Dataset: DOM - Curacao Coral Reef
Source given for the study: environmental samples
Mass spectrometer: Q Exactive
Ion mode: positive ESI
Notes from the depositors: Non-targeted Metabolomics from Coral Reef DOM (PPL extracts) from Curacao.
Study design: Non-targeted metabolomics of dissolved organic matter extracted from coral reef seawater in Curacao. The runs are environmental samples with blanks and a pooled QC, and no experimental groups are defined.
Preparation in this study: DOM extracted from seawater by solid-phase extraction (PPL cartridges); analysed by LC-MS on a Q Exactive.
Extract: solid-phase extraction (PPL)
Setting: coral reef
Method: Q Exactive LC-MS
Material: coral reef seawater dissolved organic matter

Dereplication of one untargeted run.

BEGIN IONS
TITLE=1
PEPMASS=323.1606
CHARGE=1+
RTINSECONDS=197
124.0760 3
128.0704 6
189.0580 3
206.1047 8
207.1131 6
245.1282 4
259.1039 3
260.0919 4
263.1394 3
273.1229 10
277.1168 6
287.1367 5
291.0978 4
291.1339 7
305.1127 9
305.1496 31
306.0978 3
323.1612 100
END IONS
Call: Ion formula probably C16H23N2O5+. Confidence 0.89.
Fragment ions: 124.0760 C7H10NO+ (loss of C9H13NO4) | 128.0704 C6H10NO2+ (loss of C10H13NO3) | 206.1047 C11H14N2O2+• | 207.1131 C11H15N2O2+ (loss of C5H8O3) | 245.1282 C14H17N2O2+ (loss of C2H6O3) | 260.0919 C14H14NO4+ (loss of C2H9NO) | 263.1394 C14H19N2O3+ (loss of C2H4O2) | 273.1229 C15H17N2O3+ (loss of CH6O2) | 291.1339 C15H19N2O4+ (loss of CH4O) | 305.1496 C16H21N2O4+ (loss of H2O) | 323.1612 C16H23N2O5+ precursor

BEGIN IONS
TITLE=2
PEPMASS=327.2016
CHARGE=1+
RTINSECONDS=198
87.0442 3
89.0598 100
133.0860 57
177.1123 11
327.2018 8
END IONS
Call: Ion formula C14H31O8+; adduct and structure open. Class: Organooxygen compounds. Confidence 1.00.
Fragment ions: 89.0598 C4H9O2+ | 133.0860 C6H13O3+ (loss of C8H18O5) | 177.1123 C8H17O4+ (loss of C6H14O4) | 327.2018 C14H31O8+ precursor

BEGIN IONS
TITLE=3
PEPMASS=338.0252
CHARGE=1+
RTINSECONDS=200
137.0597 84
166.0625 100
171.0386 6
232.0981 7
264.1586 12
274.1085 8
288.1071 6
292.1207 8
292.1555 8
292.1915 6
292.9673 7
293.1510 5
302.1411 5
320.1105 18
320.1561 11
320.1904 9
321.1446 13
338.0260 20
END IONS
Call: No confident match or formula.

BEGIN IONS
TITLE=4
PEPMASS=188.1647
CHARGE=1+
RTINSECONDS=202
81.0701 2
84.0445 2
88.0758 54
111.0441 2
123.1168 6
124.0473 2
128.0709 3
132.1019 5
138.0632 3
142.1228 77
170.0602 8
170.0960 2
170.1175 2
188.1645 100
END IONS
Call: Ion C10H22NO2+, likely [M+H]+ of C10H21NO2; structure open. Confidence 0.77.
Fragment ions: 88.0758 C4H10NO+ (loss of C6H12O) | 123.1168 C9H15+ (loss of CH7NO2) | 132.1019 C6H14NO2+ (loss of C4H8) | 142.1228 C8H16NO+ (loss of C2H6O) | 188.1645 C10H22NO2+ precursor

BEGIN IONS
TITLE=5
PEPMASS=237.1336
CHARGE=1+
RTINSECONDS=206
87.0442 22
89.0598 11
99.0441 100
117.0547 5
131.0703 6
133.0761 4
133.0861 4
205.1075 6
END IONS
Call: Ion formula C10H21O6+; adduct and structure open. Class: Carboxylic acids and derivatives. Confidence 1.00.
Fragment ions: 87.0442 C4H7O2+ (loss of C6H14O4) | 89.0598 C4H9O2+ (loss of C6H12O4) | 99.0441 C5H7O2+ (loss of C5H14O4) | 117.0547 C5H9O3+ (loss of C5H12O3) | 131.0703 C6H11O3+ (loss of C4H10O3) | 133.0861 C6H13O3+ (loss of C4H8O3) | 205.1075 C9H17O5+ (loss of CH4O)

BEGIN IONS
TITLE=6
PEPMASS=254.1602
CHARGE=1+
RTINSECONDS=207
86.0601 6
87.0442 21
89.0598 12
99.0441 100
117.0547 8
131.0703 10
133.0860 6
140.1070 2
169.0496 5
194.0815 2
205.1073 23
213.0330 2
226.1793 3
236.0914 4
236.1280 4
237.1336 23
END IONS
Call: Ion C10H24NO6+, likely [M+NH4]+ of C10H20O6; structure open. Confidence 0.97.
Fragment ions: 87.0442 C4H7O2+ (loss of C6H17NO4) | 89.0598 C4H9O2+ (loss of C6H15NO4) | 99.0441 C5H7O2+ (loss of C5H17NO4) | 117.0547 C5H9O3+ (loss of C5H15NO3) | 131.0703 C6H11O3+ (loss of C4H13NO3) | 133.0860 C6H13O3+ (loss of C4H11NO3) | 205.1073 C9H17O5+ (loss of CH7NO) | 237.1336 C10H21O6+ (loss of NH3)
Possible structures for C10H20O6 [M+NH4]+ (probability): methyl 3-[2-[2-(2-hydroxyethoxy)ethoxy]ethoxy]propanoate, COC(=O)CCOCCOCCOCCO: 0.21 | COCCOC(=O)CCOCCOCCO (in silico): 0.03 | not listed: 0.76

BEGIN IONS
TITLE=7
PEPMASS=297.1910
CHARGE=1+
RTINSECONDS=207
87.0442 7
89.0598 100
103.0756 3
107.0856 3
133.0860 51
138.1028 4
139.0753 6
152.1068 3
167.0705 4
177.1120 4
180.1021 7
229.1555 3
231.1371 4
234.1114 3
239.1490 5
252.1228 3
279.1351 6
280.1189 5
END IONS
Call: Ion C13H29O7+, likely [M+H]+ of C13H28O7; structure open. Class: Organooxygen compounds. Confidence 0.97.
Fragment ions: 87.0442 C4H7O2+ | 89.0598 C4H9O2+ | 133.0860 C6H13O3+ (loss of C7H16O4) | 139.0753 C8H11O2+ (loss of C5H18O5) | 239.1490 C10H23O6+ (loss of C3H6O)

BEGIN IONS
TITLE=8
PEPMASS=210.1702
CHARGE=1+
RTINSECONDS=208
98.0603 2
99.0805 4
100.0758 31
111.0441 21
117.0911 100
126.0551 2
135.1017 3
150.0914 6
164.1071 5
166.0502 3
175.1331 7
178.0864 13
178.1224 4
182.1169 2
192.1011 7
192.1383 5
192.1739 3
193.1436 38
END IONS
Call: Ion formula C9H24NO4+; adduct and structure open. Class: Organooxygen compounds. Confidence 0.98.
Fragment ions: 99.0805 C6H11O+ (loss of C3H13NO3) | 117.0911 C6H13O2+ (loss of C3H11NO2) | 175.1331 C9H19O3+ (loss of H2O + NH3) | 193.1436 C9H21O4+ (loss of NH3)
